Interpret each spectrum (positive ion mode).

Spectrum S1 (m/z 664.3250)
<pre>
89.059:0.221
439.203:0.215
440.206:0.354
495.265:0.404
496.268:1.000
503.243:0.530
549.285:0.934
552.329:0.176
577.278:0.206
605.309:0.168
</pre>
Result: Unassigned. RT = 16.9 min

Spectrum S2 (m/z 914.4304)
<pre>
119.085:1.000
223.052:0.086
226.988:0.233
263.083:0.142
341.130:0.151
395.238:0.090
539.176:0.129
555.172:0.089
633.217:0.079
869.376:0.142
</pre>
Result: Unassigned. RT = 17.0 min

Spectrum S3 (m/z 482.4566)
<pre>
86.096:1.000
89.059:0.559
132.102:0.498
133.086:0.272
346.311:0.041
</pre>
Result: Level 3: C30H59NO3 | [M+H]+ | C(CCCCCCCCCC)CCCCCCCCCCCCC(=O)NC(CC(C)C)C(=O)O or isomer Chain isomers are possible. RT = 17.0 min.
Fragment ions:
132.102 = C6H14NO2+
86.096 = C5H12N+

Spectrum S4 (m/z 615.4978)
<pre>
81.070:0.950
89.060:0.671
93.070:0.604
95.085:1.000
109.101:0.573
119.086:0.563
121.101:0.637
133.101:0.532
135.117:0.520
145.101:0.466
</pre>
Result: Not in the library, but it fragments like DG 36:6 offset by +2.0157 = +H2. So [M+H]+ of C39H66O5. Likely change: two more hydrogens (a reduced form). The scaffold is a hypothesis. RT = 16.7 min.
Fragment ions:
145.101 = C11H13+
135.117 = C10H15+
133.101 = C10H13+
121.101 = C9H13+
119.086 = C9H11+
109.101 = C8H13+
95.085 = C7H11+
93.070 = C7H9+
81.070 = C6H9+

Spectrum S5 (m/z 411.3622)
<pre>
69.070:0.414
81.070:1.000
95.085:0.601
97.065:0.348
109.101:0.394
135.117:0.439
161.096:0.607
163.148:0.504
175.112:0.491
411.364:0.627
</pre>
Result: Likely formula C29H46O ([M+H]+, ion C29H47O+). Class: Steroids and steroid derivatives. RT = 16.7 min.
Fragment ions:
411.364 = C29H47O+ precursor
175.112 = C12H15O+
163.148 = C12H19+
161.096 = C11H13O+
135.117 = C10H15+
109.101 = C8H13+
97.065 = C6H9O+
95.085 = C7H11+
81.070 = C6H9+
69.070 = C5H9+
Ranked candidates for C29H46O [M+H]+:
Stigmasta-4,6-dien-3-one, CCC(CCC(C)C1CCC2C3C=CC4=CC(=O)CCC4(C)C3CCC12C)C(C)C, p=0.28
Stigmasta-3,5-dien-7-one, CCC(CCC(C)C1CCC2C3C(=O)C=C4C=CCCC4(C)C3CCC12C)C(C)C, p=0.08
2,4-Methylene cholesterol, C=C1CC2(C)C(=CCC3C2CCC2(C)C(C(C)CCCC(C)C)CCC32)C(=C)C1O, p=0.03
not listed, p=0.61

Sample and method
Organism or sample type: Piper
Mass spectrometer: Orbitrap ID-X
Preparation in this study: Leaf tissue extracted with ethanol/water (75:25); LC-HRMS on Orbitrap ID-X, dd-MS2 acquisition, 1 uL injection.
Material: leaf
Method: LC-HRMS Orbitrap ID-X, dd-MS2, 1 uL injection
Extract: ethanol/water 75:25
Study: Piper Plants LC-HRMS Screening
Tags: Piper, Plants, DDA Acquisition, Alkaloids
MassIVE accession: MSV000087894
